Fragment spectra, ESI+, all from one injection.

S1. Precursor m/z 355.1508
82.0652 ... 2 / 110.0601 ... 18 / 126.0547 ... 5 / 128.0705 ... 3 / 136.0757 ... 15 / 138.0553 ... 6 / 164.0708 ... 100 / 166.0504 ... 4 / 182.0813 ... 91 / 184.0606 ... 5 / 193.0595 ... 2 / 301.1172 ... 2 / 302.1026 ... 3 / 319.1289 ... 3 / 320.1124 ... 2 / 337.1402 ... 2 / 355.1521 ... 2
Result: Best ion formula, uncertain: C16H23N2O7+. Another ion of the same compound would help confirm this. Elutes at 0.5 min.
Assigned peaks: 110.0601 C6H8NO+; 126.0547 C6H8NO2+; 136.0757 C8H10NO+; 138.0553 C7H8NO2+; 164.0708 C9H10NO2+ (C7H13NO5 lost); 182.0813 C9H12NO3+ (C7H11NO4 lost); 184.0606 C8H10NO4+ (C8H13NO3 lost); 355.1521 precursor

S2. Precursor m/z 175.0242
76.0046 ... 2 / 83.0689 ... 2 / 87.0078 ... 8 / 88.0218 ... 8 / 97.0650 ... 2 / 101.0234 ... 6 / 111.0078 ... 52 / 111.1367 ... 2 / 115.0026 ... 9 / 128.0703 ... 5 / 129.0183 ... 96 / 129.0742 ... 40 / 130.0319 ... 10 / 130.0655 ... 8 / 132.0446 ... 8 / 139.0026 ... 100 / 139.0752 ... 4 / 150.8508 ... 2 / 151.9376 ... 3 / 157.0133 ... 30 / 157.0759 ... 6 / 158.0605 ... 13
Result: The ion is C6H7O6+. Possibly formed in the source. Elutes at 0.6 min.
Assigned peaks: 87.0078 C3H3O3+ (C3H4O3 lost); 101.0234 C4H5O3+ (C2H2O3 lost); 111.0078 C5H3O3+ (CH2O2 + H2O lost); 115.0026 C4H3O4+ (C2H4O2 lost); 129.0183 C5H5O4+ (CH2O2 lost); 157.0133 C6H5O5+ (H2O lost)

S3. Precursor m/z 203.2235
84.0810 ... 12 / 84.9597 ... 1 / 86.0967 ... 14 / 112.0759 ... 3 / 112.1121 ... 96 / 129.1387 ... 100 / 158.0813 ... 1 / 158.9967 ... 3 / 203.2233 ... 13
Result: [M+H]+ of C10H26N4: Spermine, NCCCNCCCCNCCCN. Elutes at 0.7 min.
Assigned peaks: 84.0810 C5H10N+ (C5H17N3 lost); 86.0967 C5H12N+ (C5H15N3 lost); 129.1387 C7H17N2+ (*CCCCNCCCN); 203.2233 precursor
Possible structures for C10H26N4 [M+H]+ (probability): Spermine, NCCCNCCCCNCCCN 92%; not listed 8%

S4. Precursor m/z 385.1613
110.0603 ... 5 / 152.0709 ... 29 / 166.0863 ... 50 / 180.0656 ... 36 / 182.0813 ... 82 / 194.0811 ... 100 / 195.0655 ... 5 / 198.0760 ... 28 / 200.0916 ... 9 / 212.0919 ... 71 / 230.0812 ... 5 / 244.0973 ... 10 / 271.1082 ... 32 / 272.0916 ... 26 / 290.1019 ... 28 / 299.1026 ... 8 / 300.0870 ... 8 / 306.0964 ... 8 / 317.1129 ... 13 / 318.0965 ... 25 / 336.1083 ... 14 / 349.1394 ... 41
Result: The ion is C17H25N2O8+. Another ion of the same compound would help confirm this. Elutes at 0.7 min.
Assigned peaks: 110.0603 C6H8NO+; 152.0709 C8H10NO2+; 166.0863 C9H12NO2+; 180.0656 C9H10NO3+; 182.0813 C9H12NO3+; 194.0811 C10H12NO3+ (C7H13NO5 lost); 195.0655 C10H11O4+ (C7H14N2O4 lost); 198.0760 C9H12NO4+ (C8H13NO4 lost); 200.0916 C9H14NO4+ (C8H11NO4 lost); 212.0919 C10H14NO4+ (C7H11NO4 lost); 244.0973 C14H14NO3+ (C3H11NO5 lost); 271.1082 C15H15N2O3+ (C2H10O5 lost); 272.0916 C15H14NO4+ (C2H11NO4 lost); 290.1019 C15H16NO5+ (C2H9NO3 lost); 299.1026 C16H15N2O4+ (CH10O4 lost); 300.0870 C16H14NO5+ (CH11NO3 lost); 306.0964 C15H16NO6+ (C2H9NO2 lost); 317.1129 C16H17N2O5+ (CH8O3 lost); 318.0965 C16H16NO6+ (CH9NO2 lost); 336.1083 C16H18NO7+ (CH7NO lost); 349.1394 C17H21N2O6+ (2 H2O lost)

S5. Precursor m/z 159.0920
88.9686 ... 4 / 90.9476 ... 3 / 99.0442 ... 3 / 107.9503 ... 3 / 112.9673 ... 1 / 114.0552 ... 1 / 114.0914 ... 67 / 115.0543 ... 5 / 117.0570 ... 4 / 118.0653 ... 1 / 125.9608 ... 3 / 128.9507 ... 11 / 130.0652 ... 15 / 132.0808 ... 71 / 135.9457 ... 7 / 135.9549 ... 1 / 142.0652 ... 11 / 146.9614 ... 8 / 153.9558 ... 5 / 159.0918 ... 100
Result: The ion is C10H11N2+. Elutes at 1.0 min.
Assigned peaks: 115.0543 C9H7+ (CH4N2 lost); 130.0652 C9H8N+ (CH3N lost); 132.0808 C9H10N+ (HCN lost); 142.0652 C10H8N+ (NH3 lost); 159.0918 precursor

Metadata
Organism: Cucumis melo (melon)
Acquired on: Q Exactive
Treatment: Pseudomonas chlororaphis 1606 alone
Time: 5 days
Material: leaves
Study: bacterized leaves
Tags: Leaves changes after bacterization
MassIVE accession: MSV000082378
